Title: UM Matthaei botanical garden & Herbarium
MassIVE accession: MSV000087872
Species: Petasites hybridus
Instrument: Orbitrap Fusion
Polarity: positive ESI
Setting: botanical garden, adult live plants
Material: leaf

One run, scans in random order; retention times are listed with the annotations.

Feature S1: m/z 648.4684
57.0708 26 C4H9+
87.0448 13 C4H7O2+
89.0604 77
133.0862 78
177.1122 26
233.1903 23 C16H25O+
277.2166 39 C18H29O2+
560.4014 41
603.4108 21 C32H59O10+ loss of C2H7N
648.4721 100 C34H66NO10+ (precursor)
Likely formula C34H62O10 ([M+NH4]+, ion C34H66NO10+). Confidence 0.93. Retention time: 8.16 min.
Candidates for C34H62O10 [M+NH4]+, with the chance of each: CCOCCOCCOCCOCCOCCOCCOCCOCCOCCOc1ccc(C(C)(C)CC(C)(C)C)cc1 (in silico) 19%; something else 81%

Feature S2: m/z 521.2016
167.0321 2
227.0522 4 C8H12NaO6+
229.1568 6 C14H22NaO+
255.1353 5 C15H20NaO2+
271.0425 42 C9H12NaO8+
273.1462 57 C15H22NaO3+
289.0530 7 C9H14NaO9+
435.1981 2
477.2107 21 C23H34NaO9+ loss of CO2
521.2005 100 C24H34NaO11+ (precursor)
Likely formula C24H34O11 ([M+Na]+, ion C24H34NaO11+). Confidence 0.94. Retention time: 6.17 min.

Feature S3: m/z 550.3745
131.1069 6 C7H15O2+
135.0806 30 C9H11O+
173.0963 10 C12H13O+
175.1118 4
253.1436 4 C14H21O4+
265.1799 100 C16H25O3+
309.2062 12 C18H29O4+
Composition C31H52NO7+; not identified further. Confidence 1.00. Retention time: 8.35 min.

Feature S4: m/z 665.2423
167.0316 5 C6H8NaO4+
185.0423 100 C6H10NaO5+
253.0318 4
273.1456 4 C15H22NaO3+
371.0949 9 C14H20NaO10+
415.0846 11 C15H20NaO12+
665.2412 33 C30H42NaO15+ (precursor)
Likely formula C30H42O15 ([M+Na]+, ion C30H42NaO15+). Confidence 0.98. Retention time: 6.51 min.

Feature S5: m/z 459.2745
135.0807 17 C9H11O+
173.0963 13 C12H13O+
191.1068 100 C12H15O2+
309.2063 6 C18H29O4+ loss of C9H10O2
323.1645 6
Composition C27H39O6+; not identified further. Likely class: Benzene and substituted derivatives. Confidence 0.99. Retention time: 8.04 min.

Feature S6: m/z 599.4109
121.1016 21 C9H13+
157.1017 15 C12H13+
165.0920 25 C10H13O2+
167.1067 13 C10H15O2+
203.1437 13 C14H19O+
209.1326 14 C16H17+
221.1535 52 C14H21O2+
233.1542 22 C15H21O2+
507.3481 68 C33H47O4+ loss of C7H8
599.4118 100 C40H55O4+ (precursor)
Composition C40H55O4+; not identified further. Confidence 0.99. Retention time: 7.28 min.

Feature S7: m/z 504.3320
135.0810 11 C9H11O+
143.9610 6
173.0973 13 C12H13O+
177.0879 9
191.1068 100 C12H15O2+
208.0264 6
301.1559 6
309.2062 9 C18H29O4+ loss of C11H17NO2
Likely formula C29H42O6 ([M+NH4]+, ion C29H46NO6+). Likely class: Benzene and substituted derivatives. Confidence 0.96. Retention time: 8.05 min.

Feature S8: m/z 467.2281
85.0290 13 C4H5O2+
109.0288 12 C6H5O2+
109.1017 11 C8H13+
127.0392 38 C6H7O3+
147.0443 14 C9H7O2+
161.1326 14 C12H17+
201.1644 24 C15H21+
219.1746 100 C15H23O+
449.2172 19 C24H33O8+ loss of H2O
467.2279 35 C24H35O9+ (precursor)
Composition C24H35O9+; not identified further. Confidence 0.92. Retention time: 6.13 min.

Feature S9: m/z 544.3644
69.0707 39 C5H9+
81.0706 20 C6H9+
83.0862 19 C6H11+
107.0860 31 C8H11+
109.1016 17 C8H13+
134.0450 100 C4H8NO4+
157.1017 32 C12H13+
173.0961 33 C12H13O+
175.1120 57 C12H15O+
377.3197 41 C28H41+ loss of C4H9NO6
Likely formula C32H49NO6 ([M+H]+, ion C32H50NO6+). Confidence 0.91. Retention time: 7.61 min.

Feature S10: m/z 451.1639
85.0290 57 C4H5O2+
127.0392 63 C6H7O3+
135.0807 19 C9H11O+
145.0497 62 C6H9O4+
165.1277 99 C11H17O+
191.1432 100 C13H19O+
209.1537 80 C13H21O2+
371.2065 63 C19H31O7+ loss of SO3
407.1390 13 C17H27O9S+ loss of C2H4O
451.1636 33 C19H31O10S+ (precursor)
Best ion formula, uncertain: C19H31O10S+. Confidence 0.78. Retention time: 6.34 min.

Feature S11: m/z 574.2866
85.0290 48 C4H5O2+
103.0395 42 C4H7O3+
105.0704 22 C8H9+
127.0392 78 C6H7O3+
145.0497 100 C6H9O4+
147.1169 14 C11H15+
163.0603 75 C6H11O5+
189.1638 14 C14H21+
233.1537 47 C15H21O2+
289.0923 13 C12H17O8+
Likely formula C27H40O12 ([M+NH4]+, ion C27H44NO12+). Confidence 0.98. Retention time: 6.27 min.

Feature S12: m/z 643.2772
253.1344 8 C16H17N2O+
446.1705 8 C25H24N3O5+ loss of C10H15NO3
533.2191 13
561.2117 7
565.2452 25 C33H33N4O5+ loss of C2H6O3
593.2402 100 C34H33N4O6+ loss of CH6O2
611.2512 3
625.2643 4
643.2762 20 C35H39N4O8+ (precursor)
Likely formula C35H38N4O8 ([M+H]+, ion C35H39N4O8+). Confidence 0.97. Retention time: 7.78 min.

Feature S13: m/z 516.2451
105.0186 36 C3H5O4+
105.0702 38 C8H9+
127.0392 35 C6H7O3+
187.1482 58 C14H19+
189.1638 35 C14H21+
205.1589 51 C14H21O+
233.1537 100 C15H21O2+
251.1643 40 C15H23O3+
318.9799 44
388.0452 35
Likely formula C24H34O11 ([M+NH4]+, ion C24H38NO11+). Confidence 0.98. Retention time: 6.17 min.

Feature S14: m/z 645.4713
333.2037 15 C18H30NaO4+
389.2299 9 C21H34NaO5+
407.2772 8 C22H40NaO5+
517.3870 10 C30H54NaO5+ loss of C7H12O2
519.3663 97 C29H52NaO6+ loss of C8H14O
557.4180 10 C33H58NaO5+ loss of C4H8O2
558.4263 13 C33H59NaO5+•
599.4288 94 C35H60NaO6+ loss of C2H6O
627.4598 20 C37H64NaO6+ loss of H2O
645.4706 100 C37H66NaO7+ (precursor)
Likely formula C37H66O7 ([M+Na]+, ion C37H66NaO7+). Confidence 0.91. Retention time: 7.85 min.

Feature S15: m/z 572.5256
60.0453 58 C2H6NO+
264.2690 36 C18H34N+
265.2525 16 C18H33O+
282.2794 83 C18H36NO+
300.2902 36 C18H38NO2+
423.2327 11
424.2363 24
510.3092 35
536.5021 20
554.5150 100 C34H68NO4+ loss of H2O
Likely formula C34H69NO5 ([M+H]+, ion C34H70NO5+). Confidence 0.95. Retention time: 7.66 min.

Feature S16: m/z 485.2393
71.0500 22 C4H7O+
85.0291 29 C4H5O2+
127.0393 20 C6H7O3+
219.1745 100 C15H23O+
231.1744 80 C16H23O+
237.1852 61 C15H25O2+
247.1693 21 C16H23O2+
327.1948 45
449.2150 25
467.2274 30 C24H35O9+ loss of H2O
Likely formula C24H36O10 ([M+H]+, ion C24H37O10+). Confidence 0.76. Retention time: 6.61 min.

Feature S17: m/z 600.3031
83.0499 34 C5H7O+
85.0290 24 C4H5O2+
105.0186 16 C3H5O4+
119.0859 33 C9H11+
127.0391 34 C6H7O3+
157.1015 81 C12H13+
189.1642 15 C14H21+
199.1484 100 C15H19+
217.1591 63 C15H21O+
299.2011 15 C20H27O2+
Likely formula C29H42O12 ([M+NH4]+, ion C29H46NO12+). Confidence 0.98. Retention time: 6.72 min.

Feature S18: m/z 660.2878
85.0290 31 C4H5O2+
97.0289 17 C5H5O2+
105.0187 19 C3H5O4+
109.0288 58 C6H5O2+
127.0393 100 C6H7O3+
145.0497 35 C6H9O4+
159.0290 14 C6H7O5+
213.0396 26 C9H9O6+
231.0501 49 C9H11O7+
393.1030 15 C15H21O12+
Likely formula C30H42O15 ([M+NH4]+, ion C30H46NO15+). Confidence 0.97. Retention time: 6.49 min.

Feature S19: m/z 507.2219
215.0462 1
245.0631 2 C8H14NaO7+
259.1667 4 C15H24NaO2+
289.0530 20 C9H14NaO9+
334.3858 2
421.2208 6 C21H34NaO7+ loss of C3H2O3
425.1135 3
443.1271 4
463.2309 42 C23H36NaO8+ loss of CO2
507.2208 100 C24H36NaO10+ (precursor)
Likely formula C24H36O10 ([M+Na]+, ion C24H36NaO10+). Confidence 0.95. Retention time: 6.45 min.
